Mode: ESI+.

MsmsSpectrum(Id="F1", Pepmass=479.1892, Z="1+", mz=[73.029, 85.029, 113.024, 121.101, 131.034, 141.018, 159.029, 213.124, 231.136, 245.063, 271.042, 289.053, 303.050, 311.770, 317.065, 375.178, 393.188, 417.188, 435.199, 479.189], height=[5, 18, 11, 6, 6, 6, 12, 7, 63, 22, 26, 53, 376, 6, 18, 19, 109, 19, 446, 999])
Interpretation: C22H32NaO10+; most likely C22H32O10 as [M+Na]+. No structure assigned. Estimated probability 0.92. RT 5.0 min.
Ranked candidates for C22H32O10 [M+Na]+: 0.16 CC1=CC(=O)CC(C)(C)C1C=CC(C)OC1OC(COC(=O)CC(=O)O)C(O)C(O)C1O (in silico); 0.84 none of these
Peaks: m/z 85.029 C4H5O2+; m/z 231.136 C13H20NaO2+; m/z 245.063 C8H14NaO7+; m/z 271.042 C9H12NaO8+; m/z 289.053 C9H14NaO9+ (loss of C13H18O); m/z 303.050 C13H12NaO7+ (loss of C9H20O3); m/z 375.178 C19H28NaO6+ (loss of C3H4O4); m/z 393.188 C19H30NaO7+ (loss of C3H2O3); m/z 435.199 C21H32NaO8+ (loss of CO2); m/z 479.189 C22H32NaO10+ (precursor)

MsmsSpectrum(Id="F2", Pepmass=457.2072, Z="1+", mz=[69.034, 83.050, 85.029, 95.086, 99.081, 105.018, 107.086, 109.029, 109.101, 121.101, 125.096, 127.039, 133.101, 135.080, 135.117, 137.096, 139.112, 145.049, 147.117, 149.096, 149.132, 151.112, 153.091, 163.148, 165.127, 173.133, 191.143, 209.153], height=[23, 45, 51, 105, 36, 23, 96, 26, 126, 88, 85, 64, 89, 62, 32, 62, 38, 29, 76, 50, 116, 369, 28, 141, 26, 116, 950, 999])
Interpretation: The ion is C22H33O10+. Estimated probability 0.95. RT 5.1 min.
Peaks: m/z 83.050 C5H7O+; m/z 85.029 C4H5O2+; m/z 95.086 C7H11+; m/z 107.086 C8H11+; m/z 109.101 C8H13+; m/z 121.101 C9H13+; m/z 125.096 C8H13O+; m/z 127.039 C6H7O3+; m/z 133.101 C10H13+; m/z 135.080 C9H11O+; m/z 137.096 C9H13O+; m/z 147.117 C11H15+; m/z 149.096 C10H13O+; m/z 149.132 C11H17+; m/z 151.112 C10H15O+; m/z 163.148 C12H19+; m/z 173.133 C13H17+; m/z 191.143 C13H19O+; m/z 209.153 C13H21O2+

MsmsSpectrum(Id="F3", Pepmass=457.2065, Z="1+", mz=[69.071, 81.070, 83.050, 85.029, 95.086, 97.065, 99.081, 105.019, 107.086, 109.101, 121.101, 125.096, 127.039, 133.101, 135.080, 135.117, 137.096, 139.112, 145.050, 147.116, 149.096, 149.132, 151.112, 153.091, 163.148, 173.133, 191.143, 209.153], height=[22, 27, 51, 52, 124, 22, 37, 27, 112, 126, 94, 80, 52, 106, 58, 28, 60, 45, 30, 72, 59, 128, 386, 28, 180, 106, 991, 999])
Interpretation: The ion is C22H33O10+. Estimated probability 0.99. RT 5.1 min.
Peaks: m/z 83.050 C5H7O+; m/z 85.029 C4H5O2+; m/z 95.086 C7H11+; m/z 107.086 C8H11+; m/z 109.101 C8H13+; m/z 121.101 C9H13+; m/z 125.096 C8H13O+; m/z 127.039 C6H7O3+; m/z 133.101 C10H13+; m/z 135.080 C9H11O+; m/z 137.096 C9H13O+; m/z 139.112 C9H15O+; m/z 149.096 C10H13O+; m/z 149.132 C11H17+; m/z 151.112 C10H15O+; m/z 163.148 C12H19+; m/z 173.133 C13H17+; m/z 191.143 C13H19O+; m/z 209.153 C13H21O2+

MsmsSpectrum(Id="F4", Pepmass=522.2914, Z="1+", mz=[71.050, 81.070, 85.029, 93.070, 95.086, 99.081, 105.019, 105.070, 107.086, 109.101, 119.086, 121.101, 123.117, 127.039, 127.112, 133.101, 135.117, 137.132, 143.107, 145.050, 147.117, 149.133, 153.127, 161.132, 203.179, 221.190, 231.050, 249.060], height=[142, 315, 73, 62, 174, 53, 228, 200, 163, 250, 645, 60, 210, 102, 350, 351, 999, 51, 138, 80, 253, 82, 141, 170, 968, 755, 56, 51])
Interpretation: C24H44NO11+; most likely C24H40O11 as [M+NH4]+. No structure assigned. Estimated probability 0.95. RT 5.1 min.
Peaks: m/z 71.050 C4H7O+; m/z 81.070 C6H9+; m/z 85.029 C4H5O2+; m/z 93.070 C7H9+; m/z 95.086 C7H11+; m/z 99.081 C6H11O+; m/z 105.019 C3H5O4+; m/z 105.070 C8H9+; m/z 107.086 C8H11+; m/z 109.101 C8H13+; m/z 119.086 C9H11+; m/z 121.101 C9H13+; m/z 123.117 C9H15+; m/z 127.039 C6H7O3+; m/z 127.112 C8H15O+; m/z 133.101 C10H13+; m/z 135.117 C10H15+; m/z 137.132 C10H17+; m/z 143.107 C8H15O2+; m/z 145.050 C6H9O4+; m/z 147.117 C11H15+; m/z 149.133 C11H17+; m/z 153.127 C10H17O+; m/z 161.132 C12H17+; m/z 203.179 C15H23+; m/z 231.050 C9H11O7+; m/z 249.060 C9H13O8+

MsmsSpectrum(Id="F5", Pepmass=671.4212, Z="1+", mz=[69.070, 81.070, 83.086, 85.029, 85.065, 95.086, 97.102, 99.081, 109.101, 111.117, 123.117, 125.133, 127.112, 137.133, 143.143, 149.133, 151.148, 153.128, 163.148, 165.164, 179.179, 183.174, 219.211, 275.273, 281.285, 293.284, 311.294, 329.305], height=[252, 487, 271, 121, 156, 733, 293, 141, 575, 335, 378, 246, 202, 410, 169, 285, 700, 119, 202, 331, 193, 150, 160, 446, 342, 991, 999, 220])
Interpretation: The ion is C32H63O14+. Estimated probability 0.96. RT 5.2 min.
Peaks: m/z 69.070 C5H9+; m/z 81.070 C6H9+; m/z 83.086 C6H11+; m/z 85.029 C4H5O2+; m/z 85.065 C5H9O+; m/z 95.086 C7H11+; m/z 97.102 C7H13+; m/z 99.081 C6H11O+; m/z 109.101 C8H13+; m/z 111.117 C8H15+; m/z 123.117 C9H15+; m/z 125.133 C9H17+; m/z 127.112 C8H15O+; m/z 137.133 C10H17+; m/z 143.143 C9H19O+; m/z 149.133 C11H17+; m/z 151.148 C11H19+; m/z 153.128 C10H17O+; m/z 163.148 C12H19+; m/z 165.164 C12H21+; m/z 183.174 C12H23O+; m/z 219.211 C16H27+; m/z 281.285 C19H37O+; m/z 311.294 C20H39O2+; m/z 329.305 C20H41O3+

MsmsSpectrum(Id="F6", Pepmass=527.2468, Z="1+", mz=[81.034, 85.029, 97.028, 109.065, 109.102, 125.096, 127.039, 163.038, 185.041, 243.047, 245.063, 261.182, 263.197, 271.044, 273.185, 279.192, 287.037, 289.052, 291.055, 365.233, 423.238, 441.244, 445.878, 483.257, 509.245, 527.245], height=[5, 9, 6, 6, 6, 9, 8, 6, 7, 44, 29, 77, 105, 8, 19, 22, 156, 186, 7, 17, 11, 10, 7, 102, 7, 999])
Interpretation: Unassigned. RT 5.2 min.

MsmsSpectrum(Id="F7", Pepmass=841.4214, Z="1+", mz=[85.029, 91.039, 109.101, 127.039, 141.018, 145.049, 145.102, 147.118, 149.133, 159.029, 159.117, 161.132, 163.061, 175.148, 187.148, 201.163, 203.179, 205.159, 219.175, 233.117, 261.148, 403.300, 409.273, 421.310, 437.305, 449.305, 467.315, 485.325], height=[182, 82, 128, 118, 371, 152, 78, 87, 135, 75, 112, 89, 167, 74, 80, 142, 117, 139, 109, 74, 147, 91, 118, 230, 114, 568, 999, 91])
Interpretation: C42H65O17+; most likely C42H64O17 as [M+H]+. No structure assigned. Estimated probability 0.93. RT 5.2 min.
Peaks: m/z 85.029 C4H5O2+; m/z 91.039 C3H7O3+; m/z 109.101 C8H13+; m/z 127.039 C6H7O3+; m/z 141.018 C6H5O4+; m/z 145.049 C6H9O4+; m/z 145.102 C11H13+; m/z 147.118 C11H15+; m/z 149.133 C11H17+; m/z 159.029 C6H7O5+; m/z 159.117 C12H15+; m/z 161.132 C12H17+; m/z 163.061 C6H11O5+; m/z 175.148 C13H19+; m/z 203.179 C15H23+; m/z 205.159 C14H21O+; m/z 219.175 C15H23O+; m/z 233.117 C14H17O3+; m/z 261.148 C16H21O3+; m/z 403.300 C29H39O+; m/z 409.273 C27H37O3+; m/z 437.305 C29H41O3+; m/z 449.305 C30H41O3+; m/z 467.315 C30H43O4+

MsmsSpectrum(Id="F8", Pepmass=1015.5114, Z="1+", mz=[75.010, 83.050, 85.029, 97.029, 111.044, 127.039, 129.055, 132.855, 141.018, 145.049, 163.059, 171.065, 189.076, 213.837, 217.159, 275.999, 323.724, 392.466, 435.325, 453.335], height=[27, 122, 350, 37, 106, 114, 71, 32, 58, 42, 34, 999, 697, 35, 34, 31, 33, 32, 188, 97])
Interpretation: The ion is C50H79O21+. Estimated probability 0.98. RT 5.2 min.
Peaks: m/z 83.050 C5H7O+; m/z 85.029 C4H5O2+; m/z 111.044 C6H7O2+; m/z 127.039 C6H7O3+; m/z 129.055 C6H9O3+; m/z 141.018 C6H5O4+; m/z 145.049 C6H9O4+; m/z 171.065 C8H11O4+; m/z 189.076 C8H13O5+; m/z 435.325 C30H43O2+

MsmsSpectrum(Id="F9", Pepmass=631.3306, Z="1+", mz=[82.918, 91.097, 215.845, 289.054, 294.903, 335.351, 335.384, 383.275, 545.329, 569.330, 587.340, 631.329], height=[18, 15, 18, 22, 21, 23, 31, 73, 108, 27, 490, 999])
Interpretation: Unknown. RT 5.2 min.

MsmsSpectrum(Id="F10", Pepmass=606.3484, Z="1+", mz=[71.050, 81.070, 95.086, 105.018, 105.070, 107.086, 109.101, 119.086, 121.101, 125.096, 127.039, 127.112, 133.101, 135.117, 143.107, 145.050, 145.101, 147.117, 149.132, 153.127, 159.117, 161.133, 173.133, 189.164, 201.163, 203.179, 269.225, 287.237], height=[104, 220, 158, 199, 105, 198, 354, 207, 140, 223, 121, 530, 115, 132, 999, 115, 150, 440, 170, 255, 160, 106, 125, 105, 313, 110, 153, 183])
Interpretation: C29H52NO12+; most likely C29H48O12 as [M+NH4]+. No structure assigned. Estimated probability 0.97. RT 5.3 min.
Peaks: m/z 71.050 C4H7O+; m/z 81.070 C6H9+; m/z 95.086 C7H11+; m/z 105.018 C3H5O4+; m/z 105.070 C8H9+; m/z 107.086 C8H11+; m/z 109.101 C8H13+; m/z 119.086 C9H11+; m/z 121.101 C9H13+; m/z 125.096 C8H13O+; m/z 127.039 C6H7O3+; m/z 127.112 C8H15O+; m/z 133.101 C10H13+; m/z 135.117 C10H15+; m/z 143.107 C8H15O2+; m/z 145.050 C6H9O4+; m/z 145.101 C11H13+; m/z 147.117 C11H15+; m/z 159.117 C12H15+; m/z 161.133 C12H17+; m/z 173.133 C13H17+; m/z 189.164 C14H21+; m/z 203.179 C15H23+; m/z 287.237 C20H31O+

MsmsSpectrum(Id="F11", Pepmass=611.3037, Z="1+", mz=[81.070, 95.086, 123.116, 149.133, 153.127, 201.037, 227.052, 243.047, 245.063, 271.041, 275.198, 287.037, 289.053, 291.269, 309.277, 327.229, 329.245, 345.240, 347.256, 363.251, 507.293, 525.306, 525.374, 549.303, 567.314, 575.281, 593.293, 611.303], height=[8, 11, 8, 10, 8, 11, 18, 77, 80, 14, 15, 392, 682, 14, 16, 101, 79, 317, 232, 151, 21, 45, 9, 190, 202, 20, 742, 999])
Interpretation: C29H48NaO12+; most likely C29H48O12 as [M+Na]+. No structure assigned. Likely class: Prenol lipids. Estimated probability 0.95. RT 5.3 min.
Peaks: m/z 245.063 C8H14NaO7+; m/z 287.037 C9H12NaO9+; m/z 289.053 C9H14NaO9+; m/z 327.229 C20H32NaO2+; m/z 329.245 C20H34NaO2+; m/z 345.240 C20H34NaO3+; m/z 347.256 C20H36NaO3+; m/z 363.251 C20H36NaO4+; m/z 525.306 C26H46NaO9+ (loss of C3H2O3); m/z 549.303 C28H46NaO9+ (loss of CH2O3); m/z 567.314 C28H48NaO10+ (loss of CO2); m/z 593.293 C29H46NaO11+ (loss of H2O); m/z 611.303 C29H48NaO12+ (precursor)

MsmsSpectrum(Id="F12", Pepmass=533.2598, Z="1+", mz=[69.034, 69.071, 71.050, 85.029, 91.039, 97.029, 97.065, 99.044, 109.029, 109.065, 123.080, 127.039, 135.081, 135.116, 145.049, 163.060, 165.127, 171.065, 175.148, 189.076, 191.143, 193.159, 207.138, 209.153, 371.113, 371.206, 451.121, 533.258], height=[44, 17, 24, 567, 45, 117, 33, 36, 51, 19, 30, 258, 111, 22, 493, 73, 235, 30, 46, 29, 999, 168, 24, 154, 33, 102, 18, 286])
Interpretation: The ion is C25H41O12+. Estimated probability 0.98. RT 5.3 min.
Peaks: m/z 69.034 C4H5O+; m/z 85.029 C4H5O2+; m/z 91.039 C3H7O3+; m/z 97.029 C5H5O2+; m/z 109.029 C6H5O2+; m/z 127.039 C6H7O3+; m/z 135.081 C9H11O+; m/z 145.049 C6H9O4+; m/z 163.060 C6H11O5+; m/z 165.127 C11H17O+; m/z 175.148 C13H19+; m/z 191.143 C13H19O+; m/z 193.159 C13H21O+; m/z 209.153 C13H21O2+; m/z 533.258 C25H41O12+ (precursor)

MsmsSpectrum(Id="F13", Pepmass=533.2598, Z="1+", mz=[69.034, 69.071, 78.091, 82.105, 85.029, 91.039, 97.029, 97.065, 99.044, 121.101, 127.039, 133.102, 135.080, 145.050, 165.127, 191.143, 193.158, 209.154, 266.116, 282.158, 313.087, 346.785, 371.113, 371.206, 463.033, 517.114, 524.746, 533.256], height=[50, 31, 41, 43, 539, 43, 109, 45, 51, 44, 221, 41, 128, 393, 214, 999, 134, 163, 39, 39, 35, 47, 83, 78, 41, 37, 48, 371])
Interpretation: The ion is C25H41O12+. Estimated probability 0.98. RT 5.4 min.
Peaks: m/z 69.034 C4H5O+; m/z 85.029 C4H5O2+; m/z 91.039 C3H7O3+; m/z 97.029 C5H5O2+; m/z 97.065 C6H9O+; m/z 99.044 C5H7O2+; m/z 121.101 C9H13+; m/z 127.039 C6H7O3+; m/z 133.102 C10H13+; m/z 135.080 C9H11O+; m/z 145.050 C6H9O4+; m/z 165.127 C11H17O+; m/z 191.143 C13H19O+; m/z 209.154 C13H21O2+; m/z 533.256 C25H41O12+ (precursor)

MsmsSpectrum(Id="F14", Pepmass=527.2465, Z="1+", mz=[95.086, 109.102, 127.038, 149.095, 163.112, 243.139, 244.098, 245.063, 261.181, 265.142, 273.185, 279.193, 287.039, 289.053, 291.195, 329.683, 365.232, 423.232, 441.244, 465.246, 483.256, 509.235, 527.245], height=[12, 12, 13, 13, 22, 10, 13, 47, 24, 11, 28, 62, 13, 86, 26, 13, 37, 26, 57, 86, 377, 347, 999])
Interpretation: No confident match or formula. RT 5.4 min.

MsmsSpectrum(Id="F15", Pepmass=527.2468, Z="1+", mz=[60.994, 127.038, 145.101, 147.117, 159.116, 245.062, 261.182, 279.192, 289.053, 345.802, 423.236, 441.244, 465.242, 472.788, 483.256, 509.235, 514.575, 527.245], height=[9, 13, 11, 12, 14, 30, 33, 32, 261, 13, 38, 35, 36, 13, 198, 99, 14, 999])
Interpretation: Unknown. RT 5.4 min.

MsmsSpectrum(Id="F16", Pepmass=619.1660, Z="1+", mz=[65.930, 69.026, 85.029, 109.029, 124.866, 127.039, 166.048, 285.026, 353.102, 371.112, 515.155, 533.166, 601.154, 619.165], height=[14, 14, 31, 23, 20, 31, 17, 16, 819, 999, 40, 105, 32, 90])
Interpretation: The ion is C29H31O15+. Estimated probability 0.95. RT 5.4 min.
Peaks: m/z 353.102 C20H17O6+; m/z 371.112 C20H19O7+; m/z 515.155 C26H27O11+ (loss of C3H4O4); m/z 533.166 C26H29O12+ (loss of C3H2O3); m/z 619.165 C29H31O15+ (precursor)

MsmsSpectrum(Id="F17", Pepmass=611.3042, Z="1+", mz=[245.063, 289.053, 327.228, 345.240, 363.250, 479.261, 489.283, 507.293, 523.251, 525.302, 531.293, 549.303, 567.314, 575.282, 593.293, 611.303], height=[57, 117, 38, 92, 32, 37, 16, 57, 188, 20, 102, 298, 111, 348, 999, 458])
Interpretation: C29H48NaO12+; most likely C29H48O12 as [M+Na]+. No structure assigned. Likely class: Prenol lipids. Estimated probability 0.96. RT 5.5 min.
Peaks: m/z 289.053 C9H14NaO9+; m/z 507.293 C26H44NaO8+ (loss of C3H4O4); m/z 523.251 C25H40NaO10+ (loss of C4H8O2); m/z 531.293 C28H44NaO8+ (loss of CH4O4); m/z 549.303 C28H46NaO9+ (loss of CH2O3); m/z 567.314 C28H48NaO10+ (loss of CO2); m/z 593.293 C29H46NaO11+ (loss of H2O); m/z 611.303 C29H48NaO12+ (precursor)

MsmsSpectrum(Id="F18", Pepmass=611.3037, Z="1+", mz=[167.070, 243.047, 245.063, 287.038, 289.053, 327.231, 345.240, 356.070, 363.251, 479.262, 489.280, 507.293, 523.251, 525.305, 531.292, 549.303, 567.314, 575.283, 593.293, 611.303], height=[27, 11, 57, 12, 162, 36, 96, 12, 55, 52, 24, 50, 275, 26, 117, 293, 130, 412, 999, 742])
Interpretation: C29H48NaO12+; most likely C29H48O12 as [M+Na]+. No structure assigned. Likely class: Prenol lipids. Estimated probability 0.96. RT 5.5 min.
Peaks: m/z 289.053 C9H14NaO9+; m/z 345.240 C20H34NaO3+; m/z 363.251 C20H36NaO4+; m/z 479.262 C24H40NaO8+ (loss of C5H8O4); m/z 507.293 C26H44NaO8+ (loss of C3H4O4); m/z 523.251 C25H40NaO10+ (loss of C4H8O2); m/z 531.292 C28H44NaO8+ (loss of CH4O4); m/z 549.303 C28H46NaO9+ (loss of CH2O3); m/z 567.314 C28H48NaO10+ (loss of CO2); m/z 593.293 C29H46NaO11+ (loss of H2O); m/z 611.303 C29H48NaO12+ (precursor)

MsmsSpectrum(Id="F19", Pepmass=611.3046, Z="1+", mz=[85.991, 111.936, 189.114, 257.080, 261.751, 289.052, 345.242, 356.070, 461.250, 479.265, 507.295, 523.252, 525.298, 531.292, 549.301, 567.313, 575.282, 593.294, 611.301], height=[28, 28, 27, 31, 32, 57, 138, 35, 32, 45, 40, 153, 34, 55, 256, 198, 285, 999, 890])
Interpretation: Unknown. RT 5.6 min.

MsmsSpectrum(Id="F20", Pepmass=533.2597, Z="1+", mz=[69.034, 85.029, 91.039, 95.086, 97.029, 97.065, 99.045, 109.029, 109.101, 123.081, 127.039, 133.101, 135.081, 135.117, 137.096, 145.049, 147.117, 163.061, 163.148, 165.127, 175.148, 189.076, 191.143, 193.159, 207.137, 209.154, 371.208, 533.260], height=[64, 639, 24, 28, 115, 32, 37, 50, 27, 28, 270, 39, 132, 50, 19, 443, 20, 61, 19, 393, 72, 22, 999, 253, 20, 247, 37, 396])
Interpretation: The ion is C25H41O12+. Estimated probability 0.98. RT 5.6 min.
Peaks: m/z 69.034 C4H5O+; m/z 85.029 C4H5O2+; m/z 97.029 C5H5O2+; m/z 109.029 C6H5O2+; m/z 127.039 C6H7O3+; m/z 135.081 C9H11O+; m/z 135.117 C10H15+; m/z 145.049 C6H9O4+; m/z 163.061 C6H11O5+; m/z 165.127 C11H17O+; m/z 175.148 C13H19+; m/z 191.143 C13H19O+; m/z 193.159 C13H21O+; m/z 209.154 C13H21O2+; m/z 533.260 C25H41O12+ (precursor)

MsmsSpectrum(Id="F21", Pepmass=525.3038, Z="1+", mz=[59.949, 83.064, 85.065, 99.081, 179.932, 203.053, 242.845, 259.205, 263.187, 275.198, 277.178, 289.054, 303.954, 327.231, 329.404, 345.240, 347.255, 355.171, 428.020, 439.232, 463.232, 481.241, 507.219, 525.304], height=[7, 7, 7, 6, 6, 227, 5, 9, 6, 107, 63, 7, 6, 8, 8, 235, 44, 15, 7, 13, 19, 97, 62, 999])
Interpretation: C26H46NaO9+; most likely C26H46O9 as [M+Na]+. No structure assigned. Estimated probability 0.96. RT 5.6 min.
Peaks: m/z 203.053 C6H12NaO6+; m/z 275.198 C16H28NaO2+; m/z 277.178 C15H26NaO3+; m/z 345.240 C20H34NaO3+ (loss of C6H12O6); m/z 347.255 C20H36NaO3+ (loss of C6H10O6); m/z 439.232 C21H36NaO8+ (loss of C5H10O); m/z 481.241 C23H38NaO9+ (loss of C3H8); m/z 525.304 C26H46NaO9+ (precursor)

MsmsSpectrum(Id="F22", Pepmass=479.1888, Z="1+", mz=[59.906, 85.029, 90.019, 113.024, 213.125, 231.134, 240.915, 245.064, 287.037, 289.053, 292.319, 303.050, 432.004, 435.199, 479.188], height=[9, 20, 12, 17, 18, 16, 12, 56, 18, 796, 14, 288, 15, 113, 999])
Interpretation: C22H32NaO10+; most likely C22H32O10 as [M+Na]+. No structure assigned. Estimated probability 0.95. RT 5.6 min.
Ranked candidates for C22H32O10 [M+Na]+: 0.16 CC1=CC(=O)CC(C)(C)C1C=CC(C)OC1OC(COC(=O)CC(=O)O)C(O)C(O)C1O (in silico); 0.03 CC(=O)C=CC1C(C)=CC(OC2OC(COC(=O)CC(=O)O)C(O)C(O)C2O)CC1(C)C (in silico); 0.81 none of these
Peaks: m/z 245.064 C8H14NaO7+; m/z 289.053 C9H14NaO9+ (loss of C13H18O); m/z 303.050 C13H12NaO7+ (loss of C9H20O3); m/z 435.199 C21H32NaO8+ (loss of CO2); m/z 479.188 C22H32NaO10+ (precursor)

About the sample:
Source given for the study: Viridiplantae
Mass spectrometer: Orbitrap Fusion
Material: leaf
Setting: botanical garden, adult live plants
Project: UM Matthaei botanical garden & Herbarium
